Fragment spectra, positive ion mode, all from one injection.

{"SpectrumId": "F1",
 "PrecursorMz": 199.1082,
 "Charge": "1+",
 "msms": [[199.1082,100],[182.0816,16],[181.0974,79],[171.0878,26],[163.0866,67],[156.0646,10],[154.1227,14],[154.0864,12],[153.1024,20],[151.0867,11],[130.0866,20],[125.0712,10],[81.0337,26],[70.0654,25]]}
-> Ion C9H15N2O3+, likely [M+H]+ of C9H14N2O3; structure open. Confidence 0.89. tR 0.4 min.
Possible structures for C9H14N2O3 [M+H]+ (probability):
  2-Methyl-3-(2',3',4'-trihydroxybutyl)pyrazine, Cc1nccnc1CC(O)C(O)CO: 0.08
  4-(6-methylpyrazin-2-yl)butane-1,2,3-triol, Cc1cncc(CC(O)C(O)CO)n1: 0.04
  other: 0.88
Fragment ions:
  m/z 70.0654 C4H8N+ (C5H7NO3 lost)
  m/z 81.0337 C5H5O+ (C4H10N2O2 lost)
  m/z 125.0712 C6H9N2O+ (C3H6O2 lost)
  m/z 130.0866 C6H12NO2+ (C3H3NO lost)
  m/z 151.0867 C8H11N2O+ (CH4O2 lost)
  m/z 153.1024 C8H13N2O+ (CH2O2 lost)
  m/z 154.0864 C8H12NO2+ (CH3NO lost)
  m/z 163.0866 C9H11N2O+ (2 H2O lost)
  m/z 181.0974 C9H13N2O2+ (H2O lost)
  m/z 182.0816 C9H12NO3+ (NH3 lost)
  m/z 199.1082 precursor

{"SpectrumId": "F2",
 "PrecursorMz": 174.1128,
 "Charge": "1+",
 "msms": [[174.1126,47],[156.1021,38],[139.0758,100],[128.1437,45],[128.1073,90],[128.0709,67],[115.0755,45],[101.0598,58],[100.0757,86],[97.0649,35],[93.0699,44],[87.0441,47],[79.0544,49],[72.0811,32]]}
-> Ion C8H16NO3+, likely [M+H]+ of C8H15NO3; structure open. Confidence 0.85. tR 0.5 min.
Possible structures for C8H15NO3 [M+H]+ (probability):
  N-acetyl-l-leucine, CC(=O)NC(CC(C)C)C(=O)O: 0.09
  N-acetyl-d-norleucine, CCCCC(NC(C)=O)C(=O)O: 0.04
  6-Acetamidohexanoic acid, CC(=O)NCCCCCC(=O)O: 0.03
  other: 0.84
Fragment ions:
  m/z 72.0811 C4H10N+ (C4H6O3 lost)
  m/z 79.0544 C6H7+ (C2H9NO3 lost)
  m/z 87.0441 C4H7O2+ (C4H9NO lost)
  m/z 93.0699 C7H9+ (CH7NO3 lost)
  m/z 97.0649 C6H9O+ (C2H7NO2 lost)
  m/z 100.0757 C5H10NO+ (C3H6O2 lost)
  m/z 101.0598 C5H9O2+ (C3H7NO lost)
  m/z 115.0755 C6H11O2+ (C2H5NO lost)
  m/z 128.0709 C6H10NO2+ (C2H6O lost)
  m/z 128.1073 C7H14NO+ (CH2O2 lost)
  m/z 139.0758 C8H11O2+ (H2O + NH3 lost)
  m/z 156.1021 C8H14NO2+ (H2O lost)
  m/z 174.1126 precursor

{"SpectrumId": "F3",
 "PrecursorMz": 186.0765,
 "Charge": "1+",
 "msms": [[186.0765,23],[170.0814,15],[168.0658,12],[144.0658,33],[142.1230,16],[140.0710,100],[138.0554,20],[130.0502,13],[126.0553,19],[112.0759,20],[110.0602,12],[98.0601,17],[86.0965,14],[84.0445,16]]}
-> Composition C8H12NO4+; not identified further. Confidence 1.00. tR 0.4 min.
Fragment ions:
  m/z 84.0445 C4H6NO+ (C4H6O3 lost)
  m/z 86.0965 C5H12N+ (C3O4 lost)
  m/z 98.0601 C5H8NO+ (C3H4O3 lost)
  m/z 110.0602 C6H8NO+ (C2H4O3 lost)
  m/z 112.0759 C6H10NO+ (C2H2O3 lost)
  m/z 126.0553 C6H8NO2+ (C2H4O2 lost)
  m/z 130.0502 C5H8NO3+ (C3H4O lost)
  m/z 138.0554 C7H8NO2+ (CH4O2 lost)
  m/z 140.0710 C7H10NO2+ (CH2O2 lost)
  m/z 144.0658 C6H10NO3+ (C2H2O lost)
  m/z 168.0658 C8H10NO3+ (H2O lost)
  m/z 186.0765 precursor

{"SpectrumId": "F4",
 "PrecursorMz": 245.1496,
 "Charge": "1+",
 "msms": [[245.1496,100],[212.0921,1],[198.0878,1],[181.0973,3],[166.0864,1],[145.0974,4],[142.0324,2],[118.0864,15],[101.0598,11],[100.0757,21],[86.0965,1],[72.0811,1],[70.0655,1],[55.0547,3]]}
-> Composition C11H21N2O4+; not identified further. Confidence 0.98. tR 0.5 min.
Fragment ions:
  m/z 55.0547 C4H7+ (C7H14N2O4 lost)
  m/z 70.0655 C4H8N+ (C7H13NO4 lost)
  m/z 72.0811 C4H10N+ (C7H11NO4 lost)
  m/z 86.0965 C5H12N+ (C6H9NO4 lost)
  m/z 100.0757 C5H10NO+ (C6H11NO3 lost)
  m/z 101.0598 C5H9O2+ (C6H12N2O2 lost)
  m/z 118.0864 C5H12NO2+ (C6H9NO2 lost)
  m/z 145.0974 C6H13N2O2+ (C5H8O2 lost)
  m/z 166.0864 C9H12NO2+ (C2H9NO2 lost)
  m/z 181.0973 C9H13N2O2+ (C2H8O2 lost)
  m/z 245.1496 precursor

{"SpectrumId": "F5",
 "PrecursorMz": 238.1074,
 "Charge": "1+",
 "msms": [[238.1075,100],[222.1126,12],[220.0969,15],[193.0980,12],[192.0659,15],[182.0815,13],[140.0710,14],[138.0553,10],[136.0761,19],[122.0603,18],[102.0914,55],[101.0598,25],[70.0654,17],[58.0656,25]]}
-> Ion C12H16NO4+, likely [M+H]+ of C12H15NO4; structure open. Confidence 0.72. tR 0.5 min.
Possible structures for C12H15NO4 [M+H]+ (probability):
  3-(4-hydroxyphenyl)-2-(propanoylamino)propanoic acid, CCC(=O)NC(Cc1ccc(O)cc1)C(=O)O: 0.16
  other: 0.84
Fragment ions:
  m/z 58.0656 C3H8N+ (C9H8O4 lost)
  m/z 70.0654 C4H8N+ (C8H8O4 lost)
  m/z 101.0598 C5H9O2+ (C7H7NO2 lost)
  m/z 102.0914 C5H12NO+ (C7H4O3 lost)
  m/z 122.0603 C7H8NO+ (C5H8O3 lost)
  m/z 136.0761 C8H10NO+ (C4H6O3 lost)
  m/z 138.0553 C7H8NO2+ (C5H8O2 lost)
  m/z 140.0710 C7H10NO2+ (C5H6O2 lost)
  m/z 182.0815 C9H12NO3+ (C3H4O lost)
  m/z 192.0659 C10H10NO3+ (C2H6O lost)
  m/z 220.0969 C12H14NO3+ (H2O lost)
  m/z 238.1075 precursor
